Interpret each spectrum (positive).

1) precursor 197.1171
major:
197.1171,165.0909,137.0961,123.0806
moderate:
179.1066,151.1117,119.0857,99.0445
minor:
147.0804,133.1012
Composition C11H17O3+; not identified further. Retention 373 s.
Fragment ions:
  197.1171 C11H17O3+ (precursor)
  179.1066 C11H15O2+ (H2O lost)
  165.0909 C10H13O2+ (CH4O lost)
  151.1117 C10H15O+ (CH2O2 lost)
  147.0804 C10H11O+ (CH6O2 lost)
  137.0961 C9H13O+ (C2H4O2 lost)
  133.1012 C10H13+ (CH2O2 + H2O lost)
  123.0806 C8H11O+ (C3H6O2 lost)
  119.0857 C9H11+ (C2H6O3 lost)
  99.0445 C5H7O2+ (C6H10O lost)

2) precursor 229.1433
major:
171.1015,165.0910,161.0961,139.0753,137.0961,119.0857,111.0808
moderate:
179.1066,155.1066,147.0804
Likely formula C12H20O4 ([M+H]+, ion C12H21O4+). Retention 361 s.
Fragment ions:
  179.1066 C11H15O2+ (CH6O2 lost)
  171.1015 C9H15O3+ (C3H6O lost)
  165.0910 C10H13O2+ (C2H8O2 lost)
  161.0961 C11H13O+ (CH8O3 lost)
  155.1066 C9H15O2+ (C3H6O2 lost)
  147.0804 C10H11O+ (C2H10O3 lost)
  139.0753 C8H11O2+ (C4H10O2 lost)
  137.0961 C9H13O+ (C3H8O3 lost)
  119.0857 C9H11+
  111.0808 C7H11O+

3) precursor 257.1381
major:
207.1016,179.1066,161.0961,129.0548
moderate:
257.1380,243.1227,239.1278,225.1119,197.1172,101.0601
Likely formula C13H20O5 ([M+H]+, ion C13H21O5+). Retention 358 s.
Fragment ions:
  257.1380 C13H21O5+ (precursor)
  243.1227 C12H19O5+ (CH2 lost)
  239.1278 C13H19O4+ (H2O lost)
  225.1119 C12H17O4+ (CH4O lost)
  207.1016 C12H15O3+ (CH6O2 lost)
  197.1172 C11H17O3+ (C2H4O2 lost)
  179.1066 C11H15O2+ (C2H6O3 lost)
  161.0961 C11H13O+ (C2H8O4 lost)
  129.0548 C6H9O3+
  101.0601 C5H9O2+

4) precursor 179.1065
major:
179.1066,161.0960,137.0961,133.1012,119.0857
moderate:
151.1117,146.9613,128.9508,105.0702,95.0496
Composition C11H15O2+; not identified further. Retention 370 s.
Fragment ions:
  179.1066 C11H15O2+ (precursor)
  161.0960 C11H13O+ (H2O lost)
  151.1117 C10H15O+ (CO lost)
  137.0961 C9H13O+ (C2H2O lost)
  133.1012 C10H13+ (CH2O2 lost)
  119.0857 C9H11+ (C2H4O2 lost)
  105.0702 C8H9+ (C3H6O2 lost)
  95.0496 C6H7O+ (C5H8O lost)

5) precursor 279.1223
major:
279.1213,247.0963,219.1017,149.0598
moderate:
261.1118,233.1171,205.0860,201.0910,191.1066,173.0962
No annotation. Retention 357 s.

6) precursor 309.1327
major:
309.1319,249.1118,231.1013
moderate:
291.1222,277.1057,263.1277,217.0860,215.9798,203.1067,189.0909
No confident match or formula. Retention 359 s.

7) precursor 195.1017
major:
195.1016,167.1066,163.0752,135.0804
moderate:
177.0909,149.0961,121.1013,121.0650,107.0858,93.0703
Composition C11H15O3+; not identified further. Retention 359 s.
Fragment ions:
  195.1016 C11H15O3+ (precursor)
  177.0909 C11H13O2+ (H2O lost)
  167.1066 C10H15O2+ (CO lost)
  163.0752 C10H11O2+ (CH4O lost)
  149.0961 C10H13O+ (CH2O2 lost)
  135.0804 C9H11O+ (C2H4O2 lost)
  121.1013 C9H13+ (C2H2O3 lost)
  121.0650 C8H9O+ (C3H6O2 lost)
  107.0858 C8H11+ (C3H4O3 lost)
  93.0703 C7H9+

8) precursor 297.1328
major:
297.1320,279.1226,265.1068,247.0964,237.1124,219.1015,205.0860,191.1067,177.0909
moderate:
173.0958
No annotation. Retention 363 s.

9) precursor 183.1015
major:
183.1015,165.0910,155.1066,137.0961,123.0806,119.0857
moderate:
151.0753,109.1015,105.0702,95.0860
Composition C10H15O3+; not identified further. Retention 369 s.
Fragment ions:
  183.1015 C10H15O3+ (precursor)
  165.0910 C10H13O2+ (H2O lost)
  155.1066 C9H15O2+ (CO lost)
  151.0753 C9H11O2+ (CH4O lost)
  137.0961 C9H13O+ (CH2O2 lost)
  123.0806 C8H11O+ (C2H4O2 lost)
  119.0857 C9H11+ (CH2O2 + H2O lost)
  109.1015 C8H13+ (C2H2O3 lost)
  105.0702 C8H9+ (C2H6O3 lost)
  95.0860 C7H11+ (C3H4O3 lost)

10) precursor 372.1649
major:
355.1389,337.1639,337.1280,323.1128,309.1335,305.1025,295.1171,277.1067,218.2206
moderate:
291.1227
Composition C17H26NO8+; not identified further. Retention 347 s.
Fragment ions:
  355.1389 C17H23O8+ (NH3 lost)
  337.1280 C17H21O7+ (H2O + NH3 lost)
  323.1128 C16H19O7+ (CH7NO lost)
  309.1335 C16H21O6+ (CH5NO2 lost)
  305.1025 C16H17O6+ (CH9NO2 lost)
  291.1227 C16H19O5+ (CH7NO3 lost)
  277.1067 C15H17O5+ (C2H9NO3 lost)

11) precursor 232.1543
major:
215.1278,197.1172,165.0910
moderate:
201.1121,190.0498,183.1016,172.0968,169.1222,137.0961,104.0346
Composition C11H22NO4+; not identified further. Retention 367 s.
Fragment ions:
  215.1278 C11H19O4+ (NH3 lost)
  201.1121 C10H17O4+ (CH5N lost)
  197.1172 C11H17O3+ (H2O + NH3 lost)
  183.1016 C10H15O3+ (CH7NO lost)
  172.0968 C8H14NO3+ (C3H8O lost)
  169.1222 C10H17O2+ (CH5NO2 lost)
  165.0910 C10H13O2+ (CH9NO2 lost)
  137.0961 C9H13O+ (C2H9NO3 lost)

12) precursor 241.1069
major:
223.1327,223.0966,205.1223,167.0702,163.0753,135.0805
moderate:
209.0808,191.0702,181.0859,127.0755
Composition C12H17O5+; not identified further. Retention 355 s.
Fragment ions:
  223.0966 C12H15O4+ (H2O lost)
  209.0808 C11H13O4+ (CH4O lost)
  191.0702 C11H11O3+ (CH6O2 lost)
  181.0859 C10H13O3+ (C2H4O2 lost)
  167.0702 C9H11O3+ (C3H6O2 lost)
  163.0753 C10H11O2+ (C2H6O3 lost)
  135.0805 C9H11O+
  127.0755 C7H11O2+

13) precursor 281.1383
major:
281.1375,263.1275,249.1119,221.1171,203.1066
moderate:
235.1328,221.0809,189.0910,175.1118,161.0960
Composition C15H21O5+; not identified further. Retention 372 s.
Fragment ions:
  281.1375 C15H21O5+ (precursor)
  263.1275 C15H19O4+ (H2O lost)
  249.1119 C14H17O4+ (CH4O lost)
  235.1328 C14H19O3+ (CH2O2 lost)
  221.1171 C13H17O3+ (C2H4O2 lost)
  221.0809 C12H13O4+ (C3H8O lost)
  203.1066 C13H15O2+ (C2H6O3 lost)
  189.0910 C12H13O2+ (C3H8O3 lost)
  175.1118 C12H15O+
  161.0960 C11H13O+

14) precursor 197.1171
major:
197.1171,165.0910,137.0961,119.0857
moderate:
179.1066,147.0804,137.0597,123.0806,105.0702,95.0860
Composition C11H17O3+; not identified further. Retention 364 s.
Fragment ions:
  197.1171 C11H17O3+ (precursor)
  179.1066 C11H15O2+ (H2O lost)
  165.0910 C10H13O2+ (CH4O lost)
  147.0804 C10H11O+ (CH6O2 lost)
  137.0961 C9H13O+ (C2H4O2 lost)
  137.0597 C8H9O2+ (C3H8O lost)
  123.0806 C8H11O+ (C3H6O2 lost)
  119.0857 C9H11+ (C2H6O3 lost)
  105.0702 C8H9+ (C3H8O3 lost)
  95.0860 C7H11+

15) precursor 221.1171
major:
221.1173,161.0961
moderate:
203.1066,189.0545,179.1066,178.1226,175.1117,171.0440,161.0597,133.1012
Composition C13H17O3+; not identified further. Retention 371 s.
Fragment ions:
  221.1173 C13H17O3+ (precursor)
  203.1066 C13H15O2+ (H2O lost)
  179.1066 C11H15O2+ (C2H2O lost)
  175.1117 C12H15O+ (CH2O2 lost)
  161.0961 C11H13O+ (C2H4O2 lost)
  161.0597 C10H9O2+ (C3H8O lost)
  133.1012 C10H13+ (C3H4O3 lost)

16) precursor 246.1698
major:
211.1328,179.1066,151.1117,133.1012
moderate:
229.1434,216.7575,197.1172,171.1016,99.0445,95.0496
Composition C12H24NO4+; not identified further. Retention 371 s.
Fragment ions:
  229.1434 C12H21O4+ (NH3 lost)
  211.1328 C12H19O3+ (H2O + NH3 lost)
  197.1172 C11H17O3+ (CH7NO lost)
  179.1066 C11H15O2+ (CH9NO2 lost)
  171.1016 C9H15O3+ (C3H9NO lost)
  151.1117 C10H15O+ (C2H9NO3 lost)
  133.1012 C10H13+
  99.0445 C5H7O2+
  95.0496 C6H7O+

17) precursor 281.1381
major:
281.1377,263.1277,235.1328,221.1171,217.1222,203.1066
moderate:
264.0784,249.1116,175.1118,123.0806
Composition C15H21O5+; not identified further. Retention 364 s.
Fragment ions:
  281.1377 C15H21O5+ (precursor)
  263.1277 C15H19O4+ (H2O lost)
  249.1116 C14H17O4+ (CH4O lost)
  235.1328 C14H19O3+ (CH2O2 lost)
  221.1171 C13H17O3+ (C2H4O2 lost)
  217.1222 C14H17O2+ (CH2O2 + H2O lost)
  203.1066 C13H15O2+ (C2H6O3 lost)
  175.1118 C12H15O+
  123.0806 C8H11O+

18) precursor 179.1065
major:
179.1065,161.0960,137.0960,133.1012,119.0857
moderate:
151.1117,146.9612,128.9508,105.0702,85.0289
Composition C11H15O2+; not identified further. Possibly an in-source product of scan 14. Retention 363 s.
Fragment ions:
  179.1065 C11H15O2+ (precursor)
  161.0960 C11H13O+ (H2O lost)
  151.1117 C10H15O+ (CO lost)
  137.0960 C9H13O+ (C2H2O lost)
  133.1012 C10H13+ (CH2O2 lost)
  119.0857 C9H11+ (C2H4O2 lost)
  105.0702 C8H9+ (C3H6O2 lost)
  85.0289 C4H5O2+ (C7H10 lost)

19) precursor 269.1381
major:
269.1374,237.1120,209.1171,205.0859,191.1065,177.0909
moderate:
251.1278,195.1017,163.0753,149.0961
Composition C14H21O5+; not identified further. Retention 368 s.
Fragment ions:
  269.1374 C14H21O5+ (precursor)
  251.1278 C14H19O4+ (H2O lost)
  237.1120 C13H17O4+ (CH4O lost)
  209.1171 C12H17O3+ (C2H4O2 lost)
  205.0859 C12H13O3+ (C2H8O2 lost)
  195.1017 C11H15O3+ (C3H6O2 lost)
  191.1065 C12H15O2+ (C2H6O3 lost)
  177.0909 C11H13O2+ (C3H8O3 lost)
  163.0753 C10H11O2+
  149.0961 C10H13O+

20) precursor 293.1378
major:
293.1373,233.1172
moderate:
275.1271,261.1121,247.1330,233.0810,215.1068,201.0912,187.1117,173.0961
Composition C16H21O5+; not identified further. Retention 358 s.
Fragment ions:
  293.1373 C16H21O5+ (precursor)
  261.1121 C15H17O4+ (CH4O lost)
  247.1330 C15H19O3+ (CH2O2 lost)
  233.1172 C14H17O3+ (C2H4O2 lost)
  233.0810 C13H13O4+ (C3H8O lost)
  215.1068 C14H15O2+ (C2H6O3 lost)
  201.0912 C13H13O2+ (C3H8O3 lost)
  187.1117 C13H15O+
  173.0961 C12H13O+

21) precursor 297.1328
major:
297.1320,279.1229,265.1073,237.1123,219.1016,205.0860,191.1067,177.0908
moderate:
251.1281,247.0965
Likely formula C15H20O6 ([M+H]+, ion C15H21O6+). Retention 369 s.
Fragment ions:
  297.1320 C15H21O6+ (precursor)
  279.1229 C15H19O5+ (H2O lost)
  265.1073 C14H17O5+ (CH4O lost)
  251.1281 C14H19O4+ (CH2O2 lost)
  247.0965 C14H15O4+ (CH6O2 lost)
  237.1123 C13H17O4+ (C2H4O2 lost)
  219.1016 C13H15O3+ (C2H6O3 lost)
  205.0860 C12H13O3+ (C3H8O3 lost)
  191.1067 C12H15O2+
  177.0908 C11H13O2+

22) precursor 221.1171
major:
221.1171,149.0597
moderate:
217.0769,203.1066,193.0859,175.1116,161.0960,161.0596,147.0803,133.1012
Composition C13H17O3+; not identified further. Retention 364 s.
Fragment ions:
  221.1171 C13H17O3+ (precursor)
  203.1066 C13H15O2+ (H2O lost)
  193.0859 C11H13O3+ (C2H4 lost)
  175.1116 C12H15O+ (CH2O2 lost)
  161.0960 C11H13O+ (C2H4O2 lost)
  161.0596 C10H9O2+ (C3H8O lost)
  149.0597 C9H9O2+ (C4H8O lost)
  147.0803 C10H11O+ (C3H6O2 lost)
  133.1012 C10H13+ (C3H4O3 lost)

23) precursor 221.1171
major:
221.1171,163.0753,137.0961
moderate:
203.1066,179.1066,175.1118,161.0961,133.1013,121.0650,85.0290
Composition C13H17O3+; not identified further. Retention 348 s.
Fragment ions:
  221.1171 C13H17O3+ (precursor)
  203.1066 C13H15O2+ (H2O lost)
  179.1066 C11H15O2+ (C2H2O lost)
  175.1118 C12H15O+ (CH2O2 lost)
  163.0753 C10H11O2+ (C3H6O lost)
  161.0961 C11H13O+ (C2H4O2 lost)
  137.0961 C9H13O+ (C4H4O2 lost)
  133.1013 C10H13+ (C3H4O3 lost)
  121.0650 C8H9O+
  85.0290 C4H5O2+

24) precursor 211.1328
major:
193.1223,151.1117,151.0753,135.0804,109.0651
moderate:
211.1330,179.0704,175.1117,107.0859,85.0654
Likely formula C12H18O3 ([M+H]+, ion C12H19O3+). Retention 366 s.
Fragment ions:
  211.1330 C12H19O3+ (precursor)
  193.1223 C12H17O2+ (H2O lost)
  175.1117 C12H15O+ (2 H2O lost)
  151.1117 C10H15O+ (C2H4O2 lost)
  151.0753 C9H11O2+ (C3H8O lost)
  135.0804 C9H11O+ (C3H8O2 lost)
  109.0651 C7H9O+
  107.0859 C8H11+
  85.0654 C5H9O+

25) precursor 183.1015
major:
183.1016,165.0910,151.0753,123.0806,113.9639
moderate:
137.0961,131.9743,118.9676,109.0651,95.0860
Composition C10H15O3+; not identified further. Retention 361 s.
Fragment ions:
  183.1016 C10H15O3+ (precursor)
  165.0910 C10H13O2+ (H2O lost)
  151.0753 C9H11O2+ (CH4O lost)
  137.0961 C9H13O+ (CH2O2 lost)
  123.0806 C8H11O+ (C2H4O2 lost)
  109.0651 C7H9O+ (C3H6O2 lost)
  95.0860 C7H11+ (C3H4O3 lost)

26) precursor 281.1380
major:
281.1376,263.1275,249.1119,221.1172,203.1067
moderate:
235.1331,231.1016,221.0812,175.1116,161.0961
Composition C15H21O5+; not identified further. Retention 347 s.
Fragment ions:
  281.1376 C15H21O5+ (precursor)
  263.1275 C15H19O4+ (H2O lost)
  249.1119 C14H17O4+ (CH4O lost)
  235.1331 C14H19O3+ (CH2O2 lost)
  231.1016 C14H15O3+ (CH6O2 lost)
  221.1172 C13H17O3+ (C2H4O2 lost)
  221.0812 C12H13O4+ (C3H8O lost)
  203.1067 C13H15O2+ (C2H6O3 lost)
  175.1116 C12H15O+
  161.0961 C11H13O+

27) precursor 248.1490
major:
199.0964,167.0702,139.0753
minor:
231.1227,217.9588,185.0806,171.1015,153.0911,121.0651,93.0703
Likely formula C11H18O5 ([M+NH4]+, ion C11H22NO5+). Class: Keto acids and derivatives. Retention 355 s.
Fragment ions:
  231.1227 C11H19O5+ (NH3 lost)
  199.0964 C10H15O4+ (CH7NO lost)
  171.1015 C9H15O3+ (C2H7NO2 lost)
  167.0702 C9H11O3+ (C2H11NO2 lost)
  139.0753 C8H11O2+
  93.0703 C7H9+

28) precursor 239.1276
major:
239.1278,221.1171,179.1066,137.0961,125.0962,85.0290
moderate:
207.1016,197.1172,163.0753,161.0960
Composition C13H19O4+; not identified further. Retention 359 s.
Fragment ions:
  239.1278 C13H19O4+ (precursor)
  221.1171 C13H17O3+ (H2O lost)
  207.1016 C12H15O3+ (CH4O lost)
  197.1172 C11H17O3+ (C2H2O lost)
  179.1066 C11H15O2+ (C2H4O2 lost)
  163.0753 C10H11O2+ (C3H8O2 lost)
  161.0960 C11H13O+ (C2H6O3 lost)
  137.0961 C9H13O+
  125.0962 C8H13O+
  85.0290 C4H5O2+

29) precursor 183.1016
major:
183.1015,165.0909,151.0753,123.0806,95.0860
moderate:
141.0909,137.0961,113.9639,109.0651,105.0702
Composition C10H15O3+; not identified further. Retention 353 s.
Fragment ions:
  183.1015 C10H15O3+ (precursor)
  165.0909 C10H13O2+ (H2O lost)
  151.0753 C9H11O2+ (CH4O lost)
  141.0909 C8H13O2+ (C2H2O lost)
  137.0961 C9H13O+ (CH2O2 lost)
  123.0806 C8H11O+ (C2H4O2 lost)
  109.0651 C7H9O+ (C3H6O2 lost)
  105.0702 C8H9+ (C2H6O3 lost)
  95.0860 C7H11+ (C3H4O3 lost)

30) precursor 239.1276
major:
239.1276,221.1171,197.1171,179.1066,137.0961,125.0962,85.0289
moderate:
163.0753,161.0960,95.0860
Composition C13H19O4+; not identified further. Retention 348 s.
Fragment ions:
  239.1276 C13H19O4+ (precursor)
  221.1171 C13H17O3+ (H2O lost)
  197.1171 C11H17O3+ (C2H2O lost)
  179.1066 C11H15O2+ (C2H4O2 lost)
  163.0753 C10H11O2+ (C3H8O2 lost)
  161.0960 C11H13O+ (C2H6O3 lost)
  137.0961 C9H13O+
  125.0962 C8H13O+
  95.0860 C7H11+
  85.0289 C4H5O2+

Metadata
Species named by the depositors: Synechococcus and Environmental
Mass spectrometer: Q-Exactive HF
Preparation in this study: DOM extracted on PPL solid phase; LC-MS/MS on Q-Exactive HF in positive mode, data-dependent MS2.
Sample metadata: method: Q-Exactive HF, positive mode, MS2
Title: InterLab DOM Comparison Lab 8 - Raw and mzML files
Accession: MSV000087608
